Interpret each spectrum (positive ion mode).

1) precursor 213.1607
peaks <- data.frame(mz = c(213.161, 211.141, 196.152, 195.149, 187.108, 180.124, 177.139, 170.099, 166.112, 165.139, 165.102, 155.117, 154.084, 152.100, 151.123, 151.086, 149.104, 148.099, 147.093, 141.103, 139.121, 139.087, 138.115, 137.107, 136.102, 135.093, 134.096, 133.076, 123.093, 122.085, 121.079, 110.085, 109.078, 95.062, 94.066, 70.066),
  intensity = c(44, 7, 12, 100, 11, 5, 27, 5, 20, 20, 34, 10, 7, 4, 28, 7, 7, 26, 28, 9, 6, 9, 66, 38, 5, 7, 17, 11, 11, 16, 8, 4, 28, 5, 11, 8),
  assignment = c("C11H21N2O2+ precursor", NA, NA, "C11H19N2O+ (loss of H2O)", NA, NA, "C11H17N2+ (loss of 2 H2O)", NA, "C9H14N2O+•", "C10H17N2+ (loss of CH4O2)", "C9H13N2O+ (loss of C2H8O)", NA, NA, NA, NA, NA, NA, NA, "C9H11N2+ (loss of C2H10O2)", "C7H13N2O+ (loss of C4H8O)", NA, "C7H11N2O+ (loss of C4H10O)", NA, "C8H13N2+ (loss of C3H8O2)", NA, "C8H11N2+ (loss of C3H10O2)", "C9H12N+ (loss of C2H9NO2)", "C8H9N2+ (loss of C3H12O2)", "C7H11N2+ (loss of C4H10O2)", "C7H10N2+•", NA, NA, NA, NA, "C6H8N+ (loss of C5H13NO2)", "C4H8N+ (loss of C7H13NO2)"))
-> Composition C11H21N2O2+; not identified further. Likely class: Azoles. Eluted at 0.6 min.

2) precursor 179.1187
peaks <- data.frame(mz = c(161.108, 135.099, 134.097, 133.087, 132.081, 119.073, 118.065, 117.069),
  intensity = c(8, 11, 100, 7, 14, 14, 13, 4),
  assignment = c(NA, NA, "C9H12N+ (loss of CH3NO)", NA, NA, "C8H9N+•", "C8H8N+ (loss of C2H7NO)", NA))
-> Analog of 3-Methyl-L-phenylalanine (Cc1cccc(CC(N)C(=O)O)c1); mass difference -0.9840, +HN -O. (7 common, 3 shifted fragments) Likely C10H14N2O, observed as [M+H]+. The formula is firmer than the structure. Eluted at 0.6 min.

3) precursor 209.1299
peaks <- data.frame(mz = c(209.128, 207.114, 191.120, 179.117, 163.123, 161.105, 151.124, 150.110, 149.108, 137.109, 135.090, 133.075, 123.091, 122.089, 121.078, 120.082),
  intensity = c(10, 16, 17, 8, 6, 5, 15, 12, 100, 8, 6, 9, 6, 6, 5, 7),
  assignment = c("C11H17N2O2+ precursor", NA, "C11H15N2O+ (loss of H2O)", NA, "C10H15N2+ (loss of CH2O2)", NA, "C9H15N2+ (loss of C2H2O2)", NA, "C9H13N2+ (loss of C2H4O2)", "C8H13N2+ (loss of C3H4O2)", NA, NA, NA, NA, NA, "C8H10N+ (loss of C3H7NO2)"))
-> Composition C11H17N2O2+; not identified further. Eluted at 0.7 min.

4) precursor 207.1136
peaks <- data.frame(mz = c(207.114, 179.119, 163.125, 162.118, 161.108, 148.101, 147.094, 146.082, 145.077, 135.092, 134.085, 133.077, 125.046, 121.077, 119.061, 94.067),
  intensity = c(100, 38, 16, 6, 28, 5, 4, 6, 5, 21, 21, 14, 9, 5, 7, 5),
  assignment = c("C11H15N2O2+ precursor", "C10H15N2O+ (loss of CO)", "C10H15N2+ (loss of CO2)", NA, "C10H13N2+ (loss of CH2O2)", "C9H12N2+•", NA, NA, "C9H9N2+ (loss of C2H6O2)", "C8H11N2+ (loss of C3H4O2)", "C8H10N2+•", "C8H9N2+ (loss of C3H6O2)", NA, "C7H9N2+ (loss of C4H6O2)", "C7H7N2+ (loss of C4H8O2)", NA))
-> C11H15N2O2+; most likely C11H14N2O2 as [M+H]+. No structure assigned. Eluted at 0.7 min.

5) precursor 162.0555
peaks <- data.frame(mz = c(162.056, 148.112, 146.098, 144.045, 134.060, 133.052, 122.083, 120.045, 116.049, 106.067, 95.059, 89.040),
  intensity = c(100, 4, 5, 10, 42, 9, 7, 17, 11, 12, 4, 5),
  assignment = c("C9H8NO2+ precursor", NA, NA, "C9H6NO+ (loss of H2O)", "C8H8NO+ (loss of CO)", "C8H7NO+•", NA, "C7H6NO+ (loss of C2H2O)", "C8H6N+ (loss of CH2O2)", "C7H8N+ (loss of C2O2)", NA, NA))
-> C9H8NO2+; most likely C9H7NO2 as [M+H]+. No structure assigned. Eluted at 0.8 min.

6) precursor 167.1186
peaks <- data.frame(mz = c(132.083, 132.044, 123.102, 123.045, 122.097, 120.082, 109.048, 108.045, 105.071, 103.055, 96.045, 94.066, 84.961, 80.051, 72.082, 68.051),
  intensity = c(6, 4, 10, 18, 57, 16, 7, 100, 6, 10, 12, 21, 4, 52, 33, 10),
  assignment = c(NA, NA, NA, NA, "C8H12N+ (loss of CH3NO)", "C8H10N+ (loss of CH5NO)", NA, "C6H6NO+ (loss of C3H9N)", "C8H9+ (loss of CH6N2O)", "C8H7+ (loss of CH8N2O)", "C5H6NO+ (loss of C4H9N)", "C6H8N+ (loss of C3H7NO)", NA, NA, NA, NA))
-> C9H15N2O+; most likely C9H14N2O as [M+H]+. No structure assigned. Eluted at 0.9 min.

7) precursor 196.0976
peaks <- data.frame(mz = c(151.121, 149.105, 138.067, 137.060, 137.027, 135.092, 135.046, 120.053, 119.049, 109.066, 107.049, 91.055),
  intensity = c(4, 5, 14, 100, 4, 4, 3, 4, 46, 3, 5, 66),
  assignment = c(NA, NA, NA, "C8H9O2+ (loss of C2H5NO)", NA, NA, NA, NA, "C8H7O+ (loss of C2H7NO2)", NA, "C7H7O+ (loss of C3H7NO2)", "C7H7+ (loss of C3H7NO3)"))
-> Composition C10H14NO3+; not identified further. Likely class: Phenols. Eluted at 1.0 min.

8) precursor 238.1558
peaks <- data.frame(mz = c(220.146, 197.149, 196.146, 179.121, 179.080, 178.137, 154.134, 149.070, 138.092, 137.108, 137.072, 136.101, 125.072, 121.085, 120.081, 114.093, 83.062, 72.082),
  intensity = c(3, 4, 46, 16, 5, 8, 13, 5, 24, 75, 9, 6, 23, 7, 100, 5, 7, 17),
  assignment = c(NA, NA, "C10H18N3O+ (loss of C2H2O)", NA, NA, NA, "C8H16N3+ (loss of C4H4O2)", NA, "C8H12NO+ (loss of C4H8N2O)", "C8H13N2+ (loss of C4H7NO2)", "C7H9N2O+ (loss of C5H11NO)", NA, "C6H9N2O+ (loss of C6H11NO)", NA, "C8H10N+ (loss of C4H10N2O2)", NA, "C4H7N2+ (loss of C8H13NO2)", "C4H10N+ (loss of C8H10N2O2)"))
-> Tentative composition C12H20N3O2+. Eluted at 1.1 min.

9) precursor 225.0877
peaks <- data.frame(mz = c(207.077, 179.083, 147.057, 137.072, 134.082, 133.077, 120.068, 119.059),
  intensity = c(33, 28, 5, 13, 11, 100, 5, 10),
  assignment = c("C10H11N2O3+ (loss of H2O)", "C9H11N2O2+ (loss of CH2O2)", "C8H7N2O+ (loss of C2H6O3)", "C7H9N2O+ (loss of C3H4O3)", NA, "C8H9N2+ (loss of C2H4O4)", NA, NA))
-> C10H13N2O4+; most likely C10H12N2O4 as [M+H]+. No structure assigned. Eluted at 1.6 min.
Candidates for C10H12N2O4 [M+H]+, with the chance of each: 3-[5-(2-carboxyethyl)pyrazin-2-yl]propanoic acid, O=C(O)CCc1cnc(CCC(=O)O)cn1 (27%); something else (73%)

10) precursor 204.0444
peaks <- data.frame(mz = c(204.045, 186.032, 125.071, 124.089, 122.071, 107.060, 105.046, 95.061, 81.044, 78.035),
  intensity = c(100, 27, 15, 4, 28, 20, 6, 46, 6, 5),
  assignment = c("C6H10N3O3S+ precursor", NA, NA, "C6H10N3+ (loss of SO3)", "C6H8N3+ (loss of H2O3S)", "C6H7N2+ (loss of H3NO3S)", "C6H5N2+ (loss of H5NO3S)", "C5H7N2+ (loss of CH3NO3S)", NA, "C5H4N+ (loss of CH6N2O3S)"))
-> C6H10N3O3S+; most likely C6H9N3O3S as [M+H]+. No structure assigned. Eluted at 3.0 min.

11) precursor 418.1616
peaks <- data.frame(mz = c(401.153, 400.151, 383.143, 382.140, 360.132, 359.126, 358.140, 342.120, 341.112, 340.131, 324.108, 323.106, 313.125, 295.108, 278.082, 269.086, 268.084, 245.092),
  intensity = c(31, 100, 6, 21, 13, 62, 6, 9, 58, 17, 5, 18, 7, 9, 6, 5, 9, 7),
  assignment = c(NA, "C21H23FN3O2S+ (loss of H2O)", NA, "C21H21FN3OS+ (loss of 2 H2O)", NA, "C19H20FN2O2S+ (loss of C2H5NO)", "C19H21FN3OS+ (loss of C2H4O2)", NA, "C19H18FN2OS+ (loss of C2H7NO2)", NA, NA, "C18H14FN3O2+•", "C19H18FO3+ (loss of C2H7N3S)", "C17H15N2O3+ (loss of C4H10FNS)", "C17H12NO3+ (loss of C4H13FN2S)", NA, NA, "C13H13N2O3+ (loss of C8H12FNS)"))
-> Ion C21H25FN3O3S+; neutral C21H24FN3O3S, RDBE 11; structure open. Eluted at 3.0 min.

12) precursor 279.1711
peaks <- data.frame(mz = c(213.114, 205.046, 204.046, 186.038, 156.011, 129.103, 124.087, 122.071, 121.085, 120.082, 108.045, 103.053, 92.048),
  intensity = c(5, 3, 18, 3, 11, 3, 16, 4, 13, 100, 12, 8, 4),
  assignment = c(NA, NA, NA, NA, NA, NA, NA, NA, NA, "C8H10N+ (loss of C7H13NO3)", "C6H6NO+ (loss of C9H17NO2)", NA, NA))
-> C15H23N2O3+; most likely C15H22N2O3 as [M+H]+. No structure assigned. Likely class: Carboxylic acids and derivatives. Eluted at 3.5 min.
Candidates for C15H22N2O3 [M+H]+, with the chance of each: H-Phe-Leu-OH, CC(C)CC(NC(=O)C(N)Cc1ccccc1)C(=O)O (6%); Phenylalanylisoleucine, CCC(C)C(NC(=O)C(N)Cc1ccccc1)C(=O)O (4%); something else (90%)

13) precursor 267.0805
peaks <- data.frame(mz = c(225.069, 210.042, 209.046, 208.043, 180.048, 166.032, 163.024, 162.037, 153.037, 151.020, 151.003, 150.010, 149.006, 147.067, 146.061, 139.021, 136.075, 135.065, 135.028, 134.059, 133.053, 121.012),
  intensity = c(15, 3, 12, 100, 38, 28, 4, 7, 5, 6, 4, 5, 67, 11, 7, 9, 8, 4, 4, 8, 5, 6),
  assignment = c("C10H13N2O2S+ (loss of C2H2O)", NA, NA, "C10H10NO2S+ (loss of C2H5NO)", "C9H10NOS+ (loss of C3H5NO2)", NA, NA, "C9H8NS+ (loss of C3H7NO3)", NA, NA, NA, NA, "C8H5OS+ (loss of C4H10N2O2)", NA, "C9H8NO+ (loss of C3H7NO2S)", NA, NA, NA, NA, NA, NA, "C7H5S+ (loss of C5H10N2O3)"))
-> C12H15N2O3S+; most likely C12H14N2O3S as [M+H]+. No structure assigned. Eluted at 3.5 min.

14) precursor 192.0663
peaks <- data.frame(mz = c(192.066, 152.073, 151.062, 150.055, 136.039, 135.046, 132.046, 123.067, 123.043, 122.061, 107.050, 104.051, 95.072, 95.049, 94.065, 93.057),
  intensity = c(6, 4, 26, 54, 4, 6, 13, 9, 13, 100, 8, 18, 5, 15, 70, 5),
  assignment = c("C10H10NO3+ precursor", NA, NA, "C8H8NO2+ (loss of C2H2O)", NA, NA, NA, NA, NA, "C7H8NO+ (loss of C3H2O2)", "C7H7O+ (loss of C3H3NO2)", "C7H6N+ (loss of C3H4O3)", NA, "C6H7O+ (loss of C4H3NO2)", "C6H8N+ (loss of C4H2O3)", NA))
-> Composition C10H10NO3+; not identified further. Eluted at 4.0 min.
Candidates for C10H9NO3 [M+H]+, with the chance of each: (5-hydroxy-1H-indol-3-yl) acetate, CC(=O)Oc1c[nH]c2ccc(O)cc12 (18%); something else (82%)

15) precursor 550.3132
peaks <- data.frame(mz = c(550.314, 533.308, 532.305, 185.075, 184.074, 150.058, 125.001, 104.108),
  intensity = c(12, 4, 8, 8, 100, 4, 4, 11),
  assignment = c("C26H49NO9P+ precursor", NA, "C26H47NO8P+ (loss of H2O)", NA, "C5H15NO4P+", NA, "C2H6O4P+", "C5H14NO+"))
-> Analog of LPC 18:3; mass difference +31.9898, +O2. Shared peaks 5, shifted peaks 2. Likely C26H48NO9P, observed as [M+H]+. Reads as two more oxygens. The scaffold is a hypothesis. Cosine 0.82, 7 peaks. Eluted at 5.0 min.

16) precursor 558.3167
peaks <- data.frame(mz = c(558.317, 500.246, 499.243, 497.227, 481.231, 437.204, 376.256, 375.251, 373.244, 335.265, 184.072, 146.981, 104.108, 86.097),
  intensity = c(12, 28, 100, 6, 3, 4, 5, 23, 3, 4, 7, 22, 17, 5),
  assignment = c("C26H50NNaO8P+ precursor", NA, "C23H41NaO8P+ (loss of C3H9N)", NA, NA, NA, NA, "C21H36NaO4+ (loss of C5H14NO4P)", NA, NA, NA, NA, "C5H14NO+", "C5H12N+"))
-> Lipid PC 18:1 (C26H50NO8P, [M+Na]+); chains and positions are not fixed. Eluted at 5.8 min.

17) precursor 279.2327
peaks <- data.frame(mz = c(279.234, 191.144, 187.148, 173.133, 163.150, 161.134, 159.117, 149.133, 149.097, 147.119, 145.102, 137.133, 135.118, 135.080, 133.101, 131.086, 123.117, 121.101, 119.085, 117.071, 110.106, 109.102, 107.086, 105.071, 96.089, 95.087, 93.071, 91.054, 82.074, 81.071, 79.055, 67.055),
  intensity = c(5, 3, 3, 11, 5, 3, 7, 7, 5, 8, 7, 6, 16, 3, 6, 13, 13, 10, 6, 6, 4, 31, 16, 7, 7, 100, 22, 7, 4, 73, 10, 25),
  assignment = c("C18H31O2+ precursor", "C13H19O+ (loss of C5H12O)", NA, NA, "C12H19+ (loss of C6H12O2)", "C12H17+ (loss of C6H14O2)", NA, "C11H17+ (loss of C7H14O2)", "C10H13O+ (loss of C8H18O)", NA, "C11H13+ (loss of C7H18O2)", "C10H17+ (loss of C8H14O2)", "C10H15+ (loss of C8H16O2)", NA, NA, "C10H11+ (loss of C8H20O2)", "C9H15+ (loss of C9H16O2)", "C9H13+ (loss of C9H18O2)", "C9H11+ (loss of C9H20O2)", "C9H9+ (loss of C9H22O2)", NA, "C8H13+ (loss of C10H18O2)", "C8H11+ (loss of C10H20O2)", "C8H9+ (loss of C10H22O2)", NA, "C7H11+ (loss of C11H20O2)", "C7H9+ (loss of C11H22O2)", "C7H7+ (loss of C11H24O2)", NA, "C6H9+ (loss of C12H22O2)", "C6H7+", "C5H7+"))
-> Lipid FA 18:3 (C18H30O2, [M+H]+), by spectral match. Belongs to fatty acid. Eluted at 7.1 min.

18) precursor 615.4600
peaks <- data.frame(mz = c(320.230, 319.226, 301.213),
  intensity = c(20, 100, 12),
  assignment = c(NA, "C18H32NaO3+", NA))
-> Composition C36H64NaO6+; not identified further. Likely class: Fatty Acyls. Eluted at 7.1 min.

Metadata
Source given for the study: food metagenome
MS platform: maXis
Method: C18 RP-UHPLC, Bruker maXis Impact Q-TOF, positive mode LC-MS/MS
Material: food and beverage
Extract: ethanol
Data set: Global Foodomics dataset 3500
Tags: food
